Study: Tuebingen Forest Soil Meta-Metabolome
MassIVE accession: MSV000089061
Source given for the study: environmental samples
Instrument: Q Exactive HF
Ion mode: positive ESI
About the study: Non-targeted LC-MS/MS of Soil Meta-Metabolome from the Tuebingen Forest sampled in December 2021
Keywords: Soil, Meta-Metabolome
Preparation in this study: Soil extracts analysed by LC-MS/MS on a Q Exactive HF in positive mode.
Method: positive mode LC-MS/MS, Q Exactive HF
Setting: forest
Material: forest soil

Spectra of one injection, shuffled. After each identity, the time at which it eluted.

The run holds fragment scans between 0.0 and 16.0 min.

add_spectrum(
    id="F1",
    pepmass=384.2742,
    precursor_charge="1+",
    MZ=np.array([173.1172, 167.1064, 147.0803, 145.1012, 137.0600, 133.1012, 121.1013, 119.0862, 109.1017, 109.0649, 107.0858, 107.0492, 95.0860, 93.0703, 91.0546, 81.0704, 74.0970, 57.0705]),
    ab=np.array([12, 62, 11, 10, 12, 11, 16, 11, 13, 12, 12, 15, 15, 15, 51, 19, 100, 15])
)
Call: The ion is C21H38NO5+. Observed at 8.23 min.
Fragment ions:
- 57.0705 C4H9+
- 81.0704 C6H9+
- 91.0546 C7H7+
- 93.0703 C7H9+
- 95.0860 C7H11+
- 107.0492 C7H7O+
- 107.0858 C8H11+
- 109.0649 C7H9O+
- 109.1017 C8H13+
- 119.0862 C9H11+
- 137.0600 C8H9O2+
- 167.1064 C10H15O2+
- 173.1172 C9H17O3+

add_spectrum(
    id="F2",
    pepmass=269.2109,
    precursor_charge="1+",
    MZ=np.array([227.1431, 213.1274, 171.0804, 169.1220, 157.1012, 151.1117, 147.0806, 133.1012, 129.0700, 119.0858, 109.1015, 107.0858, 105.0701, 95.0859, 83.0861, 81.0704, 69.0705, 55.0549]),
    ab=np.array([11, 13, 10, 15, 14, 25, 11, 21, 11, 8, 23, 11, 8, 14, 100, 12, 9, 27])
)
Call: The ion is C16H29O3+. Observed at 8.03 min.
Fragment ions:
- 55.0549 C4H7+
- 69.0705 C5H9+
- 81.0704 C6H9+
- 83.0861 C6H11+
- 95.0859 C7H11+
- 105.0701 C8H9+
- 107.0858 C8H11+
- 109.1015 C8H13+
- 119.0858 C9H11+
- 129.0700 C10H9+
- 151.1117 C10H15O+
- 169.1220 C10H17O2+

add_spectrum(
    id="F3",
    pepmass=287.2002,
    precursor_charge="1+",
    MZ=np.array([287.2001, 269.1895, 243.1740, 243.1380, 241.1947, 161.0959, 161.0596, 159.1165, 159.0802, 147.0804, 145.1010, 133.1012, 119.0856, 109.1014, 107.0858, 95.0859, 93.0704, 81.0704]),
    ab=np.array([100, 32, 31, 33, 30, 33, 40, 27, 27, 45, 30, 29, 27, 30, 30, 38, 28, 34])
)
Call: The ion is C19H27O2+. Observed at 7.89 min.
Fragment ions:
- 81.0704 C6H9+
- 93.0704 C7H9+
- 95.0859 C7H11+
- 107.0858 C8H11+
- 109.1014 C8H13+
- 119.0856 C9H11+
- 159.0802 C11H11O+
- 161.0596 C10H9O2+
- 161.0959 C11H13O+
- 241.1947 C18H25+ (loss of CH2O2)
- 243.1380 C16H19O2+ (loss of C3H8)
- 243.1740 C17H23O+ (loss of C2H4O)
- 287.2001 C19H27O2+ (precursor)

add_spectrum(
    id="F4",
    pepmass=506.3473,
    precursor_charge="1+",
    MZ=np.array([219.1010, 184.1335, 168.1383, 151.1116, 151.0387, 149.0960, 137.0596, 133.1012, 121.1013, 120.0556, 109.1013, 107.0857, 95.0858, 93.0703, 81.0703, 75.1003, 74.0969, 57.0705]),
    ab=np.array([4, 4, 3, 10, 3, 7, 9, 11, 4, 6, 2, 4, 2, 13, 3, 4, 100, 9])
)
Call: The ion is C29H48NO6+. Observed at 7.29 min.
Fragment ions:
- 57.0705 C4H9+
- 93.0703 C7H9+
- 137.0596 C8H9O2+
- 151.1116 C10H15O+

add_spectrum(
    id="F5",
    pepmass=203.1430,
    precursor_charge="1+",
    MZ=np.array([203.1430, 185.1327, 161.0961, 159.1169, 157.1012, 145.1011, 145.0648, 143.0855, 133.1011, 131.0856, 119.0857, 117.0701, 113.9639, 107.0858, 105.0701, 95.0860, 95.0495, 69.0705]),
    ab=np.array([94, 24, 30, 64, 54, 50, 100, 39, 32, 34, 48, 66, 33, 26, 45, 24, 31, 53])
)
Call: The ion is C14H19O+. Observed at 8.24 min.
Fragment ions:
- 69.0705 C5H9+
- 95.0495 C6H7O+
- 95.0860 C7H11+
- 105.0701 C8H9+ (loss of C6H10O)
- 107.0858 C8H11+ (loss of C6H8O)
- 117.0701 C9H9+ (loss of C5H10O)
- 119.0857 C9H11+ (loss of C5H8O)
- 143.0855 C11H11+ (loss of C3H8O)
- 145.0648 C10H9O+ (loss of C4H10)
- 157.1012 C12H13+ (loss of C2H6O)
- 161.0961 C11H13O+ (loss of C3H6)
- 185.1327 C14H17+ (loss of H2O)
- 203.1430 C14H19O+ (precursor)

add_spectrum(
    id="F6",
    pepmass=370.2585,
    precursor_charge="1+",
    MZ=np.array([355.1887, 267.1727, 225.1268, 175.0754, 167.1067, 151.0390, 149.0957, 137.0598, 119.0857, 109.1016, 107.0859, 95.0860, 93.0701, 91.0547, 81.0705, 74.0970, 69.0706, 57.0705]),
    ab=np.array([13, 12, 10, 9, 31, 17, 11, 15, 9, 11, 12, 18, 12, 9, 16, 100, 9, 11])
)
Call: The ion is C20H36NO5+. Observed at 7.52 min.
Fragment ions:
- 57.0705 C4H9+
- 69.0706 C5H9+
- 81.0705 C6H9+
- 91.0547 C7H7+
- 93.0701 C7H9+
- 95.0860 C7H11+
- 107.0859 C8H11+
- 109.1016 C8H13+
- 119.0857 C9H11+
- 137.0598 C8H9O2+
- 151.0390 C8H7O3+
- 167.1067 C10H15O2+
- 175.0754 C11H11O2+

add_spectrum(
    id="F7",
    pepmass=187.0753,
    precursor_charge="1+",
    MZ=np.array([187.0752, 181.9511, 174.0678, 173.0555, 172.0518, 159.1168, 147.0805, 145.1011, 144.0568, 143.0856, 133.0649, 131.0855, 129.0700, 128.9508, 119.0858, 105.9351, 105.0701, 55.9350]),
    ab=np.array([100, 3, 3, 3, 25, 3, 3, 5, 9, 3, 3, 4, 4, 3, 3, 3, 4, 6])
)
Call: The ion is C12H11O2+. Observed at 7.34 min.
Fragment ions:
- 105.0701 C8H9+ (loss of C4H2O2)
- 129.0700 C10H9+ (loss of C2H2O2)
- 133.0649 C9H9O+ (loss of C3H2O)
- 143.0856 C11H11+ (loss of CO2)
- 144.0568 C10H8O+•
- 172.0518 C11H8O2+•
- 174.0678 C11H10O2+•
- 187.0752 C12H11O2+ (precursor)

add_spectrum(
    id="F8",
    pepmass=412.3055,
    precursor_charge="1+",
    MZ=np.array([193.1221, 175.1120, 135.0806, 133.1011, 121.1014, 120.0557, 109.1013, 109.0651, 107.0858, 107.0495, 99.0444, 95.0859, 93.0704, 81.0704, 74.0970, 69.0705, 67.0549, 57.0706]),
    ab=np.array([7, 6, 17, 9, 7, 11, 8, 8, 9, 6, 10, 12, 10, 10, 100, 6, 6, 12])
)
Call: The ion is C23H42NO5+. Observed at 8.28 min.
Fragment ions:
- 57.0706 C4H9+
- 67.0549 C5H7+
- 69.0705 C5H9+
- 81.0704 C6H9+
- 93.0704 C7H9+
- 95.0859 C7H11+
- 99.0444 C5H7O2+
- 107.0495 C7H7O+
- 107.0858 C8H11+
- 109.0651 C7H9O+
- 109.1013 C8H13+
- 175.1120 C12H15O+
- 193.1221 C12H17O2+

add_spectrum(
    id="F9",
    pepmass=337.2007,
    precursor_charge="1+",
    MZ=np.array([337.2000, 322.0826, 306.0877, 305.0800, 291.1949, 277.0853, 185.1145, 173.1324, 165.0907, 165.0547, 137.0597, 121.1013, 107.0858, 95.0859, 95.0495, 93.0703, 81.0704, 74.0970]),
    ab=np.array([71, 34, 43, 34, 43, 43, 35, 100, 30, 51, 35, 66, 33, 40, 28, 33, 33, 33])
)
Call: Ion C19H29O5+, likely [M+H]+ of C19H28O5; structure open. Observed at 7.50 min.
Fragment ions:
- 81.0704 C6H9+
- 93.0703 C7H9+
- 95.0495 C6H7O+
- 95.0859 C7H11+
- 107.0858 C8H11+
- 137.0597 C8H9O2+
- 165.0547 C9H9O3+
- 165.0907 C10H13O2+
- 173.1324 C13H17+
- 337.2000 C19H29O5+ (precursor)

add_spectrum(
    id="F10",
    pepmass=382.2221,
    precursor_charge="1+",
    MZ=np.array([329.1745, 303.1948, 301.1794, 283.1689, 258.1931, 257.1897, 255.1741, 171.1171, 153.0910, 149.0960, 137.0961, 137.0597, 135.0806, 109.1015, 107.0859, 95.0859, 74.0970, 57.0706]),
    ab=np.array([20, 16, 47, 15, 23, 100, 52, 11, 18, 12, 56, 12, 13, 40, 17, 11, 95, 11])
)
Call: The ion is C20H32NO6+. Observed at 7.63 min.
Fragment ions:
- 57.0706 C4H9+
- 95.0859 C7H11+
- 107.0859 C8H11+
- 109.1015 C8H13+
- 137.0597 C8H9O2+
- 137.0961 C9H13O+
- 153.0910 C9H13O2+
- 171.1171 C13H15+
- 255.1741 C18H23O+
- 257.1897 C18H25O+
- 329.1745 C20H25O4+ (loss of 2 H2O + NH3)

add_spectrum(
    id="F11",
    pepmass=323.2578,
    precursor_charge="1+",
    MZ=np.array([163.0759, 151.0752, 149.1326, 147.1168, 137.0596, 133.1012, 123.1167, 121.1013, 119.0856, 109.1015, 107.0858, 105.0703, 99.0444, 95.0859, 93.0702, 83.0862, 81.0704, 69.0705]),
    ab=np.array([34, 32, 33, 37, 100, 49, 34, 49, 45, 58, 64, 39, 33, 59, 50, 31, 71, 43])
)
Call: Ion C20H35O3+, likely [M+H]+ of C20H34O3; structure open. Observed at 8.34 min.
Fragment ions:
- 69.0705 C5H9+
- 81.0704 C6H9+
- 83.0862 C6H11+
- 93.0702 C7H9+
- 95.0859 C7H11+
- 99.0444 C5H7O2+
- 105.0703 C8H9+
- 107.0858 C8H11+
- 109.1015 C8H13+
- 119.0856 C9H11+
- 123.1167 C9H15+
- 137.0596 C8H9O2+
- 147.1168 C11H15+
- 149.1326 C11H17+
- 151.0752 C9H11O2+
- 163.0759 C10H11O2+

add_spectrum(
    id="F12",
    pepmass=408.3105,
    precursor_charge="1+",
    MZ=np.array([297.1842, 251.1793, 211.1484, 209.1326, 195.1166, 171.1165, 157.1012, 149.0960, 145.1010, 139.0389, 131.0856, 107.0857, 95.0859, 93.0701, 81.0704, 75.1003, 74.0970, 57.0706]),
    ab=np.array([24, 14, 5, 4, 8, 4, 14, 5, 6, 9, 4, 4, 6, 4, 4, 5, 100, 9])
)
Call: The ion is C24H42NO4+. Observed at 7.94 min.
Fragment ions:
- 57.0706 C4H9+
- 81.0704 C6H9+
- 95.0859 C7H11+
- 107.0857 C8H11+
- 139.0389 C7H7O3+
- 157.1012 C12H13+
- 195.1166 C15H15+
- 211.1484 C16H19+

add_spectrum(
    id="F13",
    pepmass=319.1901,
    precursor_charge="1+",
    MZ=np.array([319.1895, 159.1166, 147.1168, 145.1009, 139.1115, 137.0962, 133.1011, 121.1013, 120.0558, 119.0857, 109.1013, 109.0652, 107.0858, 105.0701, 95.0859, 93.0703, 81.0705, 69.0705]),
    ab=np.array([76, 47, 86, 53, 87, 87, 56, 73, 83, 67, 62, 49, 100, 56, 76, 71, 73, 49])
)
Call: The ion is C19H27O4+. Observed at 7.30 min.
Fragment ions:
- 69.0705 C5H9+
- 81.0705 C6H9+
- 93.0703 C7H9+
- 95.0859 C7H11+
- 105.0701 C8H9+
- 107.0858 C8H11+
- 109.0652 C7H9O+
- 109.1013 C8H13+
- 119.0857 C9H11+
- 137.0962 C9H13O+
- 139.1115 C9H15O+
- 147.1168 C11H15+
- 319.1895 C19H27O4+ (precursor)

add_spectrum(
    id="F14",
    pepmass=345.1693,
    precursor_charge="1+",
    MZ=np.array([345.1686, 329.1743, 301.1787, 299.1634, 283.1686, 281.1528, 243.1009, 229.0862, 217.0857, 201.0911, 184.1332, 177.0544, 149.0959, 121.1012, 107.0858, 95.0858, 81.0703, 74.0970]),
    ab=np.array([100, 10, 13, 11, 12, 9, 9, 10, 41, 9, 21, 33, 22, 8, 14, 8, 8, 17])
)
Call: Ion C20H25O5+, likely [M+H]+ of C20H24O5; structure open. Observed at 7.86 min.
Fragment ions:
- 81.0703 C6H9+
- 95.0858 C7H11+
- 107.0858 C8H11+
- 177.0544 C10H9O3+
- 201.0911 C13H13O2+
- 217.0857 C13H13O3+
- 229.0862 C14H13O3+
- 345.1686 C20H25O5+ (precursor)

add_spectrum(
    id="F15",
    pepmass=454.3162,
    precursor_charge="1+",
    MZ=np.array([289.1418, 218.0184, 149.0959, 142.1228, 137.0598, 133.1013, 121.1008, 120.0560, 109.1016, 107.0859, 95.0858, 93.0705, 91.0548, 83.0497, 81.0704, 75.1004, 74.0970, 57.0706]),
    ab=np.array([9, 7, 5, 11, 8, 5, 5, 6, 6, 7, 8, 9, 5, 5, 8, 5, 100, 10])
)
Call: The ion is C25H44NO6+. Observed at 8.20 min.
Fragment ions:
- 57.0706 C4H9+
- 81.0704 C6H9+
- 83.0497 C5H7O+
- 91.0548 C7H7+
- 93.0705 C7H9+
- 95.0858 C7H11+
- 107.0859 C8H11+
- 109.1016 C8H13+
- 137.0598 C8H9O2+

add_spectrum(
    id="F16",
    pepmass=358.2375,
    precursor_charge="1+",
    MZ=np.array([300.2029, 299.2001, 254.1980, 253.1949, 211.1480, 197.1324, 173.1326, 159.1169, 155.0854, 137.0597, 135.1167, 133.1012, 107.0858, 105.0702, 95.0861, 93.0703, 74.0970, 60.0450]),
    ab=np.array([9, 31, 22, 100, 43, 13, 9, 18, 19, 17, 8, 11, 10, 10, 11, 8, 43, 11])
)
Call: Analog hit: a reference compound | C=CC1(C)C=C2C(O)CC3C(C)(C(=O)O)CCCC3(C)C2CC1 | [M+CH3CN+H]+ | delta -2.0157 | -H2. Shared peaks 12, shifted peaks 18. Formula C20H28O3, [M+CH3CN+H]+. The formula is firmer than the structure. Observed at 8.02 min.
Fragment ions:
- 93.0703 C7H9+
- 95.0861 C7H11+
- 105.0702 C8H9+
- 107.0858 C8H11+
- 135.1167 C10H15+
- 155.0854 C12H11+
- 173.1326 C13H17+
- 197.1324 C15H17+
- 211.1480 C16H19+
- 253.1949 C19H25+

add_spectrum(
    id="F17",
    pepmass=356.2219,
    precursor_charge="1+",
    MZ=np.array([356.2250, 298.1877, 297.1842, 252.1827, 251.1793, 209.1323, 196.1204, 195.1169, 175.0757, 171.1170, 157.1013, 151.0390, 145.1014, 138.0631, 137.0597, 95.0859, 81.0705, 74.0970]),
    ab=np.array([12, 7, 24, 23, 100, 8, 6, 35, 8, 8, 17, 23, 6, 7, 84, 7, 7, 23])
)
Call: The ion is C22H30NO3+. Observed at 7.73 min.
Fragment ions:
- 74.0970 C4H12N+
- 81.0705 C6H9+
- 95.0859 C7H11+
- 137.0597 C8H9O2+
- 151.0390 C8H7O3+
- 157.1013 C12H13+
- 171.1170 C13H15+
- 175.0757 C11H11O2+
- 195.1169 C15H15+
- 209.1323 C16H17+
- 251.1793 C19H23+
- 356.2250 C22H30NO3+ (precursor)

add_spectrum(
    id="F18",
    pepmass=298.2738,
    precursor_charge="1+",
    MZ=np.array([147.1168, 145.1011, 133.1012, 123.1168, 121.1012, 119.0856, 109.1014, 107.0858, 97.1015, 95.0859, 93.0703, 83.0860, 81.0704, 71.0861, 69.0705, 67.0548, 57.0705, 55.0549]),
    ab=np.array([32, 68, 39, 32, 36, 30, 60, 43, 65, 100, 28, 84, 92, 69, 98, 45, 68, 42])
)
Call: The ion is C18H36NO2+. Observed at 7.30 min.
Fragment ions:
- 55.0549 C4H7+
- 57.0705 C4H9+
- 67.0548 C5H7+
- 69.0705 C5H9+
- 71.0861 C5H11+
- 81.0704 C6H9+
- 83.0860 C6H11+
- 93.0703 C7H9+
- 95.0859 C7H11+
- 97.1015 C7H13+
- 107.0858 C8H11+
- 109.1014 C8H13+
- 119.0856 C9H11+
- 123.1168 C9H15+
- 147.1168 C11H15+

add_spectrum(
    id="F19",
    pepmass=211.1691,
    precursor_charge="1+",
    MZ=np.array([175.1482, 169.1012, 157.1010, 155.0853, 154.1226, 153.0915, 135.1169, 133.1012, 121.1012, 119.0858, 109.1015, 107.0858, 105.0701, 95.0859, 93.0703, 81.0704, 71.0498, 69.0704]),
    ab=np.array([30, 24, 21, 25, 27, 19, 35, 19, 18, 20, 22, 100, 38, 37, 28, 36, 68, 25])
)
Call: The ion is C13H23O2+. Observed at 7.77 min.
Fragment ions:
- 69.0704 C5H9+
- 71.0498 C4H7O+
- 81.0704 C6H9+
- 93.0703 C7H9+
- 95.0859 C7H11+
- 105.0701 C8H9+
- 107.0858 C8H11+
- 109.1015 C8H13+
- 135.1169 C10H15+ (loss of C3H8O2)
- 153.0915 C9H13O2+ (loss of C4H10)
- 175.1482 C13H19+ (loss of 2 H2O)

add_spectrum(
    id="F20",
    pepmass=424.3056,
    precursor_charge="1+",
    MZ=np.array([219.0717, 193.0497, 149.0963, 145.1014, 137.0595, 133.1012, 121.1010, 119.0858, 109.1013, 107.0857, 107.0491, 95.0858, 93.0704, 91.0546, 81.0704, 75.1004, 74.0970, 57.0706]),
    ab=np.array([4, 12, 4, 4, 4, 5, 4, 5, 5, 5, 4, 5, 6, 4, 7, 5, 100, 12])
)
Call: The ion is C24H42NO5+. Observed at 8.20 min.
Fragment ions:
- 57.0706 C4H9+
- 81.0704 C6H9+
- 91.0546 C7H7+
- 93.0704 C7H9+
- 95.0858 C7H11+
- 107.0857 C8H11+
- 109.1013 C8H13+
- 119.0858 C9H11+
- 137.0595 C8H9O2+
- 193.0497 C10H9O4+

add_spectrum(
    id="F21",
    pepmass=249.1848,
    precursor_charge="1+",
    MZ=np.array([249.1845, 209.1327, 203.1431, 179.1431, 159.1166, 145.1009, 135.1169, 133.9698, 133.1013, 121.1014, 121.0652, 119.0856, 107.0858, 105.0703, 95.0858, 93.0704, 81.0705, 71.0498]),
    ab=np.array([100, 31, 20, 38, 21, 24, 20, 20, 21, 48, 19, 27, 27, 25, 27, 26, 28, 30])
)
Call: The ion is C16H25O2+. Observed at 8.07 min.
Fragment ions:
- 71.0498 C4H7O+
- 81.0705 C6H9+
- 93.0704 C7H9+
- 95.0858 C7H11+
- 105.0703 C8H9+
- 107.0858 C8H11+
- 119.0856 C9H11+
- 121.0652 C8H9O+
- 135.1169 C10H15+
- 179.1431 C12H19O+ (loss of C4H6O)
- 203.1431 C14H19O+ (loss of C2H6O)
- 249.1845 C16H25O2+ (precursor)

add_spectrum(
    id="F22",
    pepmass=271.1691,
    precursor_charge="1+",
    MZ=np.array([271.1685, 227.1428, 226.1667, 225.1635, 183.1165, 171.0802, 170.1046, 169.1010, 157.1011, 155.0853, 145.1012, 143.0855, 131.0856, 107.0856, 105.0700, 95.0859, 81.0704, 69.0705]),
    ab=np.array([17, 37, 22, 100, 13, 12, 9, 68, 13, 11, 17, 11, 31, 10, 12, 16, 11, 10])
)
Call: The ion is C18H23O2+. Observed at 8.10 min.
Fragment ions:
- 69.0705 C5H9+
- 81.0704 C6H9+
- 95.0859 C7H11+
- 105.0700 C8H9+
- 107.0856 C8H11+
- 143.0855 C11H11+
- 155.0853 C12H11+
- 157.1011 C12H13+
- 169.1010 C13H13+
- 171.0802 C12H11O+
- 183.1165 C14H15+ (loss of C4H8O2)
- 225.1635 C17H21+ (loss of CH2O2)
- 227.1428 C16H19O+ (loss of C2H4O)
- 271.1685 C18H23O2+ (precursor)
